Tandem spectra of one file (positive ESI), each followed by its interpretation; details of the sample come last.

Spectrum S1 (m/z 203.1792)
93.0698:46[C7H9+ loss of C8H14] 95.0854:41[C7H11+ loss of C8H12] 105.0698:26[C8H9+ loss of C7H14] 107.0854:30[C8H11+ loss of C7H12] 109.1011:37[C8H13+ loss of C7H10] 121.1010:50[C9H13+ loss of C6H10] 133.1010:38[C10H13+ loss of C5H10] 147.1166:40[C11H15+ loss of C4H8] 161.1322:18[C12H17+ loss of C3H6] 203.1792:100[precursor]
Result: Ion formula C15H23+; adduct and structure open. Retention time: 8.1 min.

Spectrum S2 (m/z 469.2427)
81.0698:100[C6H9+] 95.0854:28[C7H11+] 109.1012:27[C8H13+] 121.1010:25[C9H13+] 123.1167:72[C9H15+] 127.0389:26[C6H7O3+] 135.1167:31[C10H15+] 163.1479:53[C12H19+] 203.1792:75[C15H23+] 221.1897:29[C15H25O+]
Result: Ion formula C24H37O9+; adduct and structure open. Retention time: 8.1 min.

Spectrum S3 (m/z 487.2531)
81.0698:54[C6H9+] 85.0283:53[C4H5O2+] 97.0283:44[C5H5O2+] 105.0181:46[C3H5O4+] 123.1166:38[C9H15+] 127.0388:53[C6H7O3+] 145.0493:25[C6H9O4+] 163.1480:49[C12H19+] 203.1791:100[C15H23+] 221.1895:44[C15H25O+]
Result: Ion formula C24H39O10+; adduct and structure open. Retention time: 8.1 min.

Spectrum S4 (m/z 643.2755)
166.0861:35[C9H12NO2+] 204.0652:71[C11H10NO3+] 269.1280:34[C16H17N2O2+] 287.1387:25[C16H19N2O3+] 325.1177:53[C18H17N2O4+] 399.1575:36 416.1596:29[C24H22N3O4+] 440.1597:24[C26H22N3O4+] 446.1709:22[C25H24N3O5+ loss of C10H15NO3] 458.1704:100[C26H24N3O5+ loss of C9H15NO3]
Result: [M+H]+ of C35H38N4O8: Ep-PxB-6, C=CC1=C(C)C(=Cc2[nH]c(C3c4[nH]c(Cc5[nH]c(C=O)c(C)c5CCO)c(C)c4C(=O)C3C(=O)OC)c(CCC(=O)O)c2C)NC1=O, or an isomer much like it. Class: Tetrapyrroles and derivatives. Retention time: 8.3 min.
Structure candidates for C35H38N4O8 [M+H]+, most likely first: 0.34 Ep-PxB-6, C=CC1=C(C)C(=Cc2[nH]c(C3c4[nH]c(Cc5[nH]c(C=O)c(C)c5CCO)c(C)c4C(=O)C3C(=O)OC)c(CCC(=O)O)c2C)NC1=O | 0.66 other

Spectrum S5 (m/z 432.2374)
69.0335:8[C4H5O+] 89.0595:14 105.0698:100[C8H9+] 111.0439:4 119.0489:3 121.0645:37[C8H9O+] 129.0547:6[C6H9O3+] 133.0858:9 147.0652:4[C6H11O4+]
Result: Best ion formula, uncertain: C24H34NO6+. Retention time: 9.1 min.

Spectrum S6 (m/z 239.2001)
81.0698:100[C6H9+ loss of C9H18O2] 93.0698:15[C7H9+ loss of C8H18O2] 95.0854:12[C7H11+ loss of C8H16O2] 107.0854:9[C8H11+ loss of C7H16O2] 121.1010:14[C9H13+ loss of C6H14O2] 139.1115:78[C9H15O+ loss of C6H12O] 151.1115:28[C10H15O+ loss of C5H12O] 163.1478:43[C12H19+ loss of C3H8O2] 203.1791:33[C15H23+ loss of 2 H2O] 221.1895:18[C15H25O+ loss of H2O]
Result: Ion formula C15H27O2+; adduct and structure open. Retention time: 9.9 min.

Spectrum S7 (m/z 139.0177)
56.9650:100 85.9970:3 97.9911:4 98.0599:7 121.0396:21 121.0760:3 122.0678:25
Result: Not annotated. Retention time: 10.1 min.

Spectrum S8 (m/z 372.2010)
67.0542:14[C5H7+] 84.0443:75[C4H6NO+] 85.0283:25[C4H5O2+] 103.0388:25[C4H7O3+] 109.1010:100[C8H13+] 126.0547:71[C6H8NO2+] 150.0547:12[C8H8NO2+] 169.0492:28[C8H9O4+] 228.0861:10[C10H14NO5+ loss of C8H16O2] 252.1588:32[C14H22NO3+ loss of C4H8O4]
Result: Best ion formula, uncertain: C18H30NO7+. Retention time: 10.3 min.

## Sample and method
Organism or sample type: Nicotiana benthamiana
MS platform: Q Exactive
This injection: genotype: transient expression of PmSPS1 and CYP719A26
Study: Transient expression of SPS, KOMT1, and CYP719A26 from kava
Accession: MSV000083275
